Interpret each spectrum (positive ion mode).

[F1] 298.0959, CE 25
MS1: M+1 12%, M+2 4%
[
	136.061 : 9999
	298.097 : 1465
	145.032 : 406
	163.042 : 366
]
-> C11H15N5O3S, seen as [M+H]+; assigned to 5'-methylthioadenosine, CSCC1OC(n2cnc3c(N)ncnc32)C(O)C1O. Class: 5'-deoxyribonucleosides. It comes off at 0.8 min.
Peaks:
m/z 136.061 C5H6N5+ protonated adenine
m/z 145.032 C6H9O2S+
m/z 298.097 C11H16N5O3S+ (precursor)
Structure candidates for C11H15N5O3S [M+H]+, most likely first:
5'-methylthioadenosine, CSCC1OC(n2cnc3c(N)ncnc32)C(O)C1O 0.96
not listed 0.04

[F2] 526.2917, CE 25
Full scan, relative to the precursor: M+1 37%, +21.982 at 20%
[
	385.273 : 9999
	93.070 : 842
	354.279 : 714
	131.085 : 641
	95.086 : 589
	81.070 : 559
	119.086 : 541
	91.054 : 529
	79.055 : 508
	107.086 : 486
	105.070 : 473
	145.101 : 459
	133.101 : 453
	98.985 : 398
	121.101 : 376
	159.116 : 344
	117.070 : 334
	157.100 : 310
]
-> LPE 22:6, C27H44NO7P, [M+H]+; lysophosphatidylethanolamine by its class-specific fragments. The chain is known only by its carbons and double bonds. It comes off at 1.5 min.
Peaks:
m/z 79.055 C6H7+
m/z 81.070 C6H9+
m/z 91.054 C7H7+
m/z 93.070 C7H9+
m/z 95.086 C7H11+
m/z 105.070 C8H9+
m/z 107.086 C8H11+
m/z 119.086 C9H11+
m/z 131.085 C10H11+
m/z 133.101 C10H13+
m/z 145.101 C11H13+
m/z 354.279 C24H36NO+
m/z 385.273 C25H37O3+

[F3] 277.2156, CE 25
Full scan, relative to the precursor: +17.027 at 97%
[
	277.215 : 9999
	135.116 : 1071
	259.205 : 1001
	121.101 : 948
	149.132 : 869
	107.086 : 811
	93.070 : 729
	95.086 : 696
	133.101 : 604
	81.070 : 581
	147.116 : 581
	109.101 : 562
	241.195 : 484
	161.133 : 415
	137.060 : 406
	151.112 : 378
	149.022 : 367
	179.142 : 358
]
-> Composition C18H29O2+; not identified further. Class: Fatty Acyls. It comes off at 1.2 min.
Peaks:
m/z 81.070 C6H9+
m/z 93.070 C7H9+
m/z 95.086 C7H11+
m/z 107.086 C8H11+
m/z 109.101 C8H13+
m/z 121.101 C9H13+
m/z 133.101 C10H13+
m/z 135.116 C10H15+
m/z 137.060 C8H9O2+
m/z 147.116 C11H15+
m/z 149.132 C11H17+
m/z 151.112 C10H15O+
m/z 161.133 C12H17+
m/z 179.142 C12H19O+
m/z 241.195 C18H25+
m/z 259.205 C18H27O+
m/z 277.215 C18H29O2+ (precursor)

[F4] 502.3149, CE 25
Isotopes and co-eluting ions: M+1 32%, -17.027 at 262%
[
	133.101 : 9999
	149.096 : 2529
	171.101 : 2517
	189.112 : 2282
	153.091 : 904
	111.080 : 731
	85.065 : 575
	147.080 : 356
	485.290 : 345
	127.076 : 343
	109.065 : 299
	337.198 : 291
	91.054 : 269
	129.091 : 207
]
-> C29H40O6, [M+NH4]+: CCCc1ccc(C2OC(C(O)CO)C3OC(c4ccc(CCC)cc4)OC(CCC)C3O2)cc1 or an isomer (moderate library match). It comes off at 1.9 min.
Peaks:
m/z 85.065 C5H9O+
m/z 91.054 C7H7+
m/z 109.065 C7H9O+
m/z 133.101 C10H13+
m/z 147.080 C10H11O+
m/z 149.096 C10H13O+
m/z 153.091 C9H13O2+
m/z 171.101 C9H15O3+
m/z 189.112 C9H17O4+
m/z 485.290 C29H41O6+

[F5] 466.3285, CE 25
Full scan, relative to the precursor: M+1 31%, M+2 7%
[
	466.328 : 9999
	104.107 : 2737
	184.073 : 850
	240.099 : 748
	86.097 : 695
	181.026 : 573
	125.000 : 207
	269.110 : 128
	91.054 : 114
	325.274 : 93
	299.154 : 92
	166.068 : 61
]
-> C23H49NO6P+; most likely C23H48NO6P as [M+H]+. No structure assigned. It comes off at 1.7 min.
Peaks:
m/z 86.097 C5H12N+
m/z 91.054 C7H7+
m/z 104.107 C5H14NO+
m/z 125.000 C2H6O4P+
m/z 181.026 C5H10O5P+
m/z 184.073 C5H15NO4P+
m/z 240.099 C8H19NO5P+
m/z 466.328 C23H49NO6P+ (precursor)

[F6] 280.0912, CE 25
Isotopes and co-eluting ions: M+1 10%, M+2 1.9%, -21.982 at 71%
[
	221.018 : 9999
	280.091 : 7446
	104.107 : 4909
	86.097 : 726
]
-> C8H20NO6P, seen as [M+Na]+; assigned to Glycero-3-phosphocholine, C[N+](C)(C)CCOP(=O)([O-])OCC(O)CO. Class: Glycerophospholipids. It comes off at 0.9 min.
Peaks:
m/z 86.097 C5H12N+
m/z 104.107 C5H14NO+ choline
m/z 221.018 C5H11NaO6P+ (piece *CCOP(=O)([O-])OCC(O)CO)
m/z 280.091 C8H20NNaO6P+ (precursor)
Structure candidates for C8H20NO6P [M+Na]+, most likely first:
Glycero-3-phosphocholine, C[N+](C)(C)CCOP(=O)([O-])OCC(O)CO 0.98
not listed 0.02

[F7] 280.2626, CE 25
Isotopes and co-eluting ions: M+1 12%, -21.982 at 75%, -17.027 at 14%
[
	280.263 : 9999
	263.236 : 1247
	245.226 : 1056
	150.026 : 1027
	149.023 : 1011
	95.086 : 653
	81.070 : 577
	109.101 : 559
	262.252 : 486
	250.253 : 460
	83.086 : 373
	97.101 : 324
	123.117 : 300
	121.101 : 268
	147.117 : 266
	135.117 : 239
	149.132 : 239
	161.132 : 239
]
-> Composition C18H34NO+; not identified further. Class: Fatty Acyls. It comes off at 1.4 min.
Peaks:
m/z 81.070 C6H9+
m/z 83.086 C6H11+
m/z 95.086 C7H11+
m/z 97.101 C7H13+
m/z 109.101 C8H13+
m/z 121.101 C9H13+
m/z 123.117 C9H15+
m/z 135.117 C10H15+
m/z 147.117 C11H15+
m/z 149.132 C11H17+
m/z 245.226 C18H29+
m/z 250.253 C17H32N+
m/z 262.252 C18H32N+
m/z 263.236 C18H31O+
m/z 280.263 C18H34NO+ (precursor)

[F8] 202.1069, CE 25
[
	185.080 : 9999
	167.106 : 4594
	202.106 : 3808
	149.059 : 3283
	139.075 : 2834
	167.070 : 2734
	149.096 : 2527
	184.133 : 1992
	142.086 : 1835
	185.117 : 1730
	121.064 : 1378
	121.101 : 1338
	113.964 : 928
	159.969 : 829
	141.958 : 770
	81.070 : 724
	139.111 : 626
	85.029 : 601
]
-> Composition C9H16NO4+; not identified further. It comes off at 0.5 min.
Peaks:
m/z 81.070 C6H9+
m/z 85.029 C4H5O2+
m/z 121.064 C8H9O+
m/z 139.075 C8H11O2+
m/z 149.059 C9H9O2+
m/z 167.070 C9H11O3+
m/z 185.080 C9H13O4+
m/z 202.106 C9H16NO4+ (precursor)

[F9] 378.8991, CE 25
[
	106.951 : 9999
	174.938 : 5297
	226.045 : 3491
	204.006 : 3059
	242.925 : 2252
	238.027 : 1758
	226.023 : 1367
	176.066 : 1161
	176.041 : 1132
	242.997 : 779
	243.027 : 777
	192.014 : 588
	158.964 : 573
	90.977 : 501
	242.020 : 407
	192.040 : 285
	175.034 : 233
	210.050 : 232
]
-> Unassigned. It comes off at 0.9 min.

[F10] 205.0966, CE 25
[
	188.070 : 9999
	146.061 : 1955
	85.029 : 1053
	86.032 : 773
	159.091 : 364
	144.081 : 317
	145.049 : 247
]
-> [M+H]+, C11H12N2O2, NC(Cc1c[nH]c2ccccc12)C(=O)O, Tryptophan [level 2] The spectrum does not separate it from O=C(O)CNCc1c[nH]c2ccccc12. It comes off at 0.8 min.
Peaks:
m/z 144.081 C10H10N+
m/z 146.061 C9H8NO+
m/z 159.091 C10H11N2+
m/z 188.070 C11H10NO2+

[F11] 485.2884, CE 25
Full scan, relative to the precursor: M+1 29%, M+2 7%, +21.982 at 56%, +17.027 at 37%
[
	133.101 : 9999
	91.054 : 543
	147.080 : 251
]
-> [M+H]+ of C29H40O6; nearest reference CCCc1ccc(C2OC(C(O)CO)C3OC(c4ccc(CCC)cc4)OC(CCC)C3O2)cc1, or a close isomer. (Benzene and substituted derivatives). It comes off at 1.8 min.
Peaks:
m/z 91.054 C7H7+
m/z 133.101 C10H13+
m/z 147.080 C10H11O+

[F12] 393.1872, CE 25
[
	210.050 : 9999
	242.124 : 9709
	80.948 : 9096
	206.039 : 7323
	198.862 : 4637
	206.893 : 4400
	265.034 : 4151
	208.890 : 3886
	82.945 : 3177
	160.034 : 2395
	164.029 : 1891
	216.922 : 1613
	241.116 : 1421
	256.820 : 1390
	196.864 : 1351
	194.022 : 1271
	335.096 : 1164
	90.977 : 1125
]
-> Unknown. It comes off at 0.8 min.

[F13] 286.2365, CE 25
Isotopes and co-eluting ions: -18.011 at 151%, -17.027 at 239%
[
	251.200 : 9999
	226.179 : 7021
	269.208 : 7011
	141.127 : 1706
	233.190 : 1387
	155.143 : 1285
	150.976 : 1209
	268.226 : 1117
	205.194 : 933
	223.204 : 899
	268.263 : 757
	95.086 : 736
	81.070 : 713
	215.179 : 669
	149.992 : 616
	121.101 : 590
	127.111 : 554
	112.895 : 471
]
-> Composition C16H32NO3+; not identified further. It comes off at 1.0 min.
Peaks:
m/z 81.070 C6H9+
m/z 95.086 C7H11+
m/z 121.101 C9H13+
m/z 127.111 C8H15O+
m/z 141.127 C9H17O+
m/z 155.143 C10H19O+
m/z 205.194 C15H25+
m/z 215.179 C16H23+
m/z 226.179 C13H24NO2+
m/z 233.190 C16H25O+
m/z 251.200 C16H27O2+
m/z 268.226 C16H30NO2+

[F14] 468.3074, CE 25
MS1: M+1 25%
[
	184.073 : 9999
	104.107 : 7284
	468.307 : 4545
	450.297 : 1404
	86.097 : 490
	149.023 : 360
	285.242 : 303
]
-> lysophosphatidylcholine; LPC 14:0; C22H46NO7P; [M+H]+. The spectrum gives chain length, not branching or attachment site. It comes off at 1.4 min.
Peaks:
m/z 86.097 C5H12N+
m/z 104.107 C5H14NO+
m/z 184.073 C5H15NO4P+
m/z 450.297 C22H45NO6P+
m/z 468.307 C22H47NO7P+ (precursor)

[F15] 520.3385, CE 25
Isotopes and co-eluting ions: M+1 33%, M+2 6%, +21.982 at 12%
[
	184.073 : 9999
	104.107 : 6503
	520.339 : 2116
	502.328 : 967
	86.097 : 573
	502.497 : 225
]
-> Lipid: LPC 18:2 (C26H50NO7P, [M+H]+). It comes off at 1.6 min.
Peaks:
m/z 86.097 C5H12N+
m/z 104.107 C5H14NO+
m/z 184.073 C5H15NO4P+
m/z 502.328 C26H49NO6P+
m/z 520.339 C26H51NO7P+ (precursor)

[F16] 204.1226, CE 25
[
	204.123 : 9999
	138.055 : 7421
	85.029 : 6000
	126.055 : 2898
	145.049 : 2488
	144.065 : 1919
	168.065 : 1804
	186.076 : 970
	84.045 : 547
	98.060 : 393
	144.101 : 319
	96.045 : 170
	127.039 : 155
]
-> Composition C9H18NO4+; not identified further. It comes off at 0.8 min.
Peaks:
m/z 84.045 C4H6NO+
m/z 85.029 C4H5O2+
m/z 98.060 C5H8NO+
m/z 126.055 C6H8NO2+
m/z 138.055 C7H8NO2+
m/z 144.065 C6H10NO3+
m/z 144.101 C7H14NO2+
m/z 145.049 C6H9O4+
m/z 204.123 C9H18NO4+ (precursor)
Structure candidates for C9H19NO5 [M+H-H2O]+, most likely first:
3,4,5,6-tetrahydroxy-2-(propan-2-ylamino)hexanal, CC(C)NC(C=O)C(O)C(O)C(O)CO 0.06
6-(hydroxymethyl)-3-(propan-2-ylamino)oxane-2,4,5-triol, CC(C)NC1C(O)OC(CO)C(O)C1O 0.06
not listed 0.88

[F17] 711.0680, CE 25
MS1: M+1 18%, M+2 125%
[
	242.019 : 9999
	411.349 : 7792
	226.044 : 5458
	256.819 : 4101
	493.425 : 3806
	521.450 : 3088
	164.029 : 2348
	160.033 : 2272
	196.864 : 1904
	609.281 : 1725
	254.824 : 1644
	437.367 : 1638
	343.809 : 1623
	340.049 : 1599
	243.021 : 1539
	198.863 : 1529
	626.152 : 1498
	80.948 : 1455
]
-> No confident match or formula. It comes off at 0.8 min.

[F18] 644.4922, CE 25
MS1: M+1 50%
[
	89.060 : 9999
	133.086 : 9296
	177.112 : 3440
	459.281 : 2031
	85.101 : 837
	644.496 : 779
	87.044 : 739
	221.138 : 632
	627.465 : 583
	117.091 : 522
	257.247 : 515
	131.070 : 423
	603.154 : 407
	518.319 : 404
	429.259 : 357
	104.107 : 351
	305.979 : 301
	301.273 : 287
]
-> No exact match. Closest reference: Polidocanol, CCCCCCCCCCCCOCCOCCOCCOCCOCCOCCOCCOCCOCCO ([M+NH4]+ 600.4681), shifted by +44.0262 (+C2H4O). 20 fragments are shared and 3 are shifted. Formula C32H66O11, [M+NH4]+. The scaffold is a hypothesis. It comes off at 1.8 min.
Peaks:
m/z 85.101 C6H13+
m/z 87.044 C4H7O2+
m/z 89.060 C4H9O2+
m/z 117.091 C6H13O2+
m/z 131.070 C6H11O3+
m/z 133.086 C6H13O3+
m/z 177.112 C8H17O4+
m/z 221.138 C10H21O5+
m/z 257.247 C16H33O2+
m/z 459.281 C20H43O11+
m/z 644.496 C32H70NO11+ (precursor)

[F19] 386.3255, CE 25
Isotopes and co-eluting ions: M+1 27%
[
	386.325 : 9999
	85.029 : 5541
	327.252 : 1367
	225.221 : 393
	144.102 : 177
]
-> Lipid: CAR 15:0 (C22H43NO4, [M+H]+). The spectrum gives chain length, not branching or attachment site. It comes off at 1.6 min.
Peaks:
m/z 85.029 C4H5O2+
m/z 225.221 C15H29O+
m/z 327.252 C19H35O4+
m/z 386.325 C22H44NO4+ (precursor)

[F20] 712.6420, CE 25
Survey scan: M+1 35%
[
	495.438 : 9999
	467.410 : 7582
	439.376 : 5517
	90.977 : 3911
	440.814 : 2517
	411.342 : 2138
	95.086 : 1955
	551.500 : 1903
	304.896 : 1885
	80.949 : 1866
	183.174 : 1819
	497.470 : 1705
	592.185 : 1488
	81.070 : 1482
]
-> Lipid: TG 40:0 (C43H82O6, [M+NH4]+). Only the total of carbons and double bonds is known. It comes off at 0.6 min.
Peaks:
m/z 81.070 C6H9+
m/z 95.086 C7H11+
m/z 183.174 C12H23O+
m/z 467.410 C29H55O4+

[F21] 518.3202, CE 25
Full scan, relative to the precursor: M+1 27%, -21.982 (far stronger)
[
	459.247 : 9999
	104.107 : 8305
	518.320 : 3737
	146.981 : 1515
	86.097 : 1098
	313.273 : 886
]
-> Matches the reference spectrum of LPC 16:0: C24H50NO7P, ion [M+Na]+. Class: lysophosphatidylcholine. It comes off at 1.8 min.
Peaks:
m/z 86.097 C5H12N+
m/z 104.107 C5H14NO+
m/z 146.981 C2H5NaO4P+
m/z 313.273 C19H37O3+
m/z 459.247 C21H41NaO7P+
m/z 518.320 C24H50NNaO7P+ (precursor)

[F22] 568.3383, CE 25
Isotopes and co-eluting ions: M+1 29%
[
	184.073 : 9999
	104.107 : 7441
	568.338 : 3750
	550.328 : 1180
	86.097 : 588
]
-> Level 3: LPC 22:6 | C30H50NO7P | [M+H]+. It comes off at 1.5 min.
Peaks:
m/z 86.097 C5H12N+
m/z 104.107 C5H14NO+
m/z 184.073 C5H15NO4P+
m/z 550.328 C30H49NO6P+
m/z 568.338 C30H51NO7P+ (precursor)

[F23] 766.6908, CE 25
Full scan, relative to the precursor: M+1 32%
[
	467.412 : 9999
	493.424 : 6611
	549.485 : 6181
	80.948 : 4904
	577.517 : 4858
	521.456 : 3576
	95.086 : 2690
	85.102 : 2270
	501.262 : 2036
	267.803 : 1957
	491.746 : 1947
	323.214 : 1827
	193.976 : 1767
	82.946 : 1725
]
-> triacylglycerol; TG 44:1; C47H88O6; [M+NH4]+. Sum composition; the individual chains are not resolved. It comes off at 0.8 min.
Peaks:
m/z 85.102 C6H13+
m/z 95.086 C7H11+
m/z 493.424 C31H57O4+
m/z 521.456 C33H61O4+

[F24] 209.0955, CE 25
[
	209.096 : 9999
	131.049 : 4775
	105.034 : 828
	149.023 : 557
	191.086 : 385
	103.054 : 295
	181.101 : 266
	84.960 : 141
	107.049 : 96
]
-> C15H12O, seen as [M+H]+; assigned to Chalcone, O=C(C=Cc1ccccc1)c1ccccc1. Class: Linear 1,3-diarylpropanoids. It comes off at 1.2 min.
Peaks:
m/z 103.054 C8H7+ (piece *C=Cc1ccccc1)
m/z 105.034 C7H5O+ benzoyl
m/z 131.049 C9H7O+
m/z 181.101 C14H13+
m/z 191.086 C15H11+
m/z 209.096 C15H13O+ (precursor)
Structure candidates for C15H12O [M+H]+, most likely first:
Chalcone, O=C(C=Cc1ccccc1)c1ccccc1 0.97
not listed 0.03

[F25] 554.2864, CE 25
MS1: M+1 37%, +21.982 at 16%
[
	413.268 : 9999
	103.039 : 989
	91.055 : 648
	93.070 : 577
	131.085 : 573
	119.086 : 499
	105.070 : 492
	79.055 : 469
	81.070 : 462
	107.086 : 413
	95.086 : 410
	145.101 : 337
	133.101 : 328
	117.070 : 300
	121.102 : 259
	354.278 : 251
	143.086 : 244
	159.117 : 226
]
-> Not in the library, but it fragments like LPE 22:6 offset by +27.9949 = +CO. 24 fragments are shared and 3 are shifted. Likely C28H44NO8P, observed as [M+H]+. The formula is firmer than the structure. It comes off at 1.5 min.
Peaks:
m/z 91.055 C7H7+
m/z 93.070 C7H9+
m/z 95.086 C7H11+
m/z 105.070 C8H9+
m/z 107.086 C8H11+
m/z 117.070 C9H9+
m/z 119.086 C9H11+
m/z 121.102 C9H13+
m/z 131.085 C10H11+
m/z 133.101 C10H13+
m/z 143.086 C11H11+
m/z 145.101 C11H13+
m/z 159.117 C12H15+
m/z 354.278 C24H36NO+

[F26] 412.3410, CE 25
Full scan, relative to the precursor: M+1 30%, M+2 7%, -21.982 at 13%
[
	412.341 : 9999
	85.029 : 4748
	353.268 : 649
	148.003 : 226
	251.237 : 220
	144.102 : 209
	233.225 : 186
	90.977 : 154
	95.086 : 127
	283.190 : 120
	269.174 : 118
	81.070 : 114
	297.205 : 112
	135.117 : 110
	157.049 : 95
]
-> Level 3: CAR 17:1 | C24H45NO4 | [M+H]+. Double-bond position and branching are not determined. It comes off at 1.7 min.
Peaks:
m/z 85.029 C4H5O2+
m/z 144.102 C7H14NO2+
m/z 251.237 C17H31O+
m/z 353.268 C21H37O4+
m/z 412.341 C24H46NO4+ (precursor)

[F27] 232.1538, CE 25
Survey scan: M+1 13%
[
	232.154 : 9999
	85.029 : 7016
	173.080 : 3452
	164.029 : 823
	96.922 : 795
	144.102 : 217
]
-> Level 3: CAR 4:0 | C11H21NO4 | [M+H]+. The spectrum gives chain length, not branching or attachment site. It comes off at 0.9 min.
Peaks:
m/z 85.029 C4H5O2+
m/z 173.080 C8H13O4+
m/z 232.154 C11H22NO4+ (precursor)

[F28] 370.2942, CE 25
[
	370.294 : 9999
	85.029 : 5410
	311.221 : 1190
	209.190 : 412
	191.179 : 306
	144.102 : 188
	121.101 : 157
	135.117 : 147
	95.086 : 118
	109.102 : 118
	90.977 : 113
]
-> CAR 14:1, C21H39NO4, [M+H]+; acylcarnitine by its class-specific fragments. It comes off at 1.2 min.
Peaks:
m/z 85.029 C4H5O2+
m/z 191.179 C14H23+
m/z 209.190 C14H25O+
m/z 370.294 C21H40NO4+ (precursor)

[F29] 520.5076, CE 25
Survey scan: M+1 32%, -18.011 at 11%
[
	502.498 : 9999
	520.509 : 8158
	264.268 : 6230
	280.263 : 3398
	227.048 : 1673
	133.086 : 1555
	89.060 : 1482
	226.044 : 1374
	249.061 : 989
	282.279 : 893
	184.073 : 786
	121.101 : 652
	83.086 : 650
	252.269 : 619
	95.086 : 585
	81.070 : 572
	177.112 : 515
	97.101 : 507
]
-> Head-group and chain ions give ceramide: Cer 18:1;O2/16:0, C34H67NO3, [M+H-H2O]+. Double-bond positions are not determined. It comes off at 0.8 min.
Peaks:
m/z 81.070 C6H9+
m/z 83.086 C6H11+
m/z 95.086 C7H11+
m/z 97.101 C7H13+
m/z 121.101 C9H13+
m/z 252.269 C17H34N+
m/z 264.268 C18H34N+
m/z 280.263 C18H34NO+
m/z 282.279 C18H36NO+
m/z 502.498 C34H64NO+
m/z 520.509 C34H66NO2+ (precursor)

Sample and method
Source: Homo sapiens
MS platform: ABI Sciex 6600 TripleTOF
Genotype: circLARP2 knockout
Material: Cultured cells
Strain: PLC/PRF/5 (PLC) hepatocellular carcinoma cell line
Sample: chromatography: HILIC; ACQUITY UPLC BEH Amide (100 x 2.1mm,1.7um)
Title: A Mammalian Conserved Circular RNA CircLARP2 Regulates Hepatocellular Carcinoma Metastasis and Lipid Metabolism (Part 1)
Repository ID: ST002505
